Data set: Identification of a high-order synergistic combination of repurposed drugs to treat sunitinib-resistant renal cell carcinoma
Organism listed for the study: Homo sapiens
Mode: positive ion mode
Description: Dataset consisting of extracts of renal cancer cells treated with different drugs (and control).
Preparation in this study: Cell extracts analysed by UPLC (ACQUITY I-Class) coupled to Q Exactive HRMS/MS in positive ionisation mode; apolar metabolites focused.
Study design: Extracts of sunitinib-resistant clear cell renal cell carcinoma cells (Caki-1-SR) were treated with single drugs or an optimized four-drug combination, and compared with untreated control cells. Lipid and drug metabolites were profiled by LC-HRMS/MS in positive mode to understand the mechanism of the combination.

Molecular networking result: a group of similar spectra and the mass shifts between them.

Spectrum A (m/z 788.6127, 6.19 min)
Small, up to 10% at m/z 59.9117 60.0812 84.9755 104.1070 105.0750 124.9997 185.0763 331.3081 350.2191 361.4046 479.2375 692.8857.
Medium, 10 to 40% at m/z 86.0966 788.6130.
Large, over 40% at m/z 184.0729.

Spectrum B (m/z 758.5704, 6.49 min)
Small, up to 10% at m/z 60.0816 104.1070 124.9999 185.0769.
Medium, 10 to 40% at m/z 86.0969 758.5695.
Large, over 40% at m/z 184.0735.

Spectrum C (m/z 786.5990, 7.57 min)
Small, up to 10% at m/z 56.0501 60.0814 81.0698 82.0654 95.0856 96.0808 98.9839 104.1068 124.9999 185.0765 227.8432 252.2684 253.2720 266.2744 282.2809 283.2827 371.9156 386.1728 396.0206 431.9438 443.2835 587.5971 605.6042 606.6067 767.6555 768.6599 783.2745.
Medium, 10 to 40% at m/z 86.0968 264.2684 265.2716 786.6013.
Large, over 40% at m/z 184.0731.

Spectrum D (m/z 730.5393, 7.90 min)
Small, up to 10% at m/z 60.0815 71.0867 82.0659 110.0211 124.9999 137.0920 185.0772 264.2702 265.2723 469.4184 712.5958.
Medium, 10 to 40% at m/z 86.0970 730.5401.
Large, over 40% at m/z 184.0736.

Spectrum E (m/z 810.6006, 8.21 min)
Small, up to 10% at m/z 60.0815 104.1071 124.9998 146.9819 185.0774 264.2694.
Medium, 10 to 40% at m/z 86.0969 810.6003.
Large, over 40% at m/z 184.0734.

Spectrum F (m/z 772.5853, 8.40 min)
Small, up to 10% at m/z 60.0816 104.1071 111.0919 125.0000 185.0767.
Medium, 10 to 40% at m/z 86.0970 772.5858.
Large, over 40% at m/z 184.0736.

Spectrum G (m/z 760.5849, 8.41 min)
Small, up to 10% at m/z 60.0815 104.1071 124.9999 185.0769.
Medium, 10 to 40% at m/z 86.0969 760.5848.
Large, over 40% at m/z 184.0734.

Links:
G - B: 2.0145 (+H2)
E - B: 52.0302 (+C4H4)
F - G: 12.0004 (+C)
A - G: 28.0278 (+C2H4)
E - D: 80.0613 (+C6H8)
E - C: 24.0016 (+C2)

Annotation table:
B: Peaks explained: 184.0735 C5H15NO4P+, 124.9999 C2H6O4P+, 86.0969 C5H12N+. Level 3: PC 34:2 | C42H80NO8P | [M+H]+.
G: Main product ions: 184.0734 C5H15NO4P+, 86.0969 C5H12N+. Level 3: PC 34:1 | C42H82NO8P | [M+H]+. Only the total of carbons and double bonds is known.
E: Fragments are those of a phosphatidylcholine. Mass fits PC 38:4, C46H84NO8P, as [M+H]+.
F: The ion is C43H83NO8P+.
A: PC 36:1, C44H86NO8P, [M+H]+; phosphatidylcholine by its class-specific fragments.
D: Fragments are those of a phosphatidylcholine. Mass fits PC 32:2, C40H76NO8P, as [M+H]+.
C: Fragments are those of a phosphatidylcholine. Mass fits PC 36:2, C44H84NO8P, as [M+H]+.
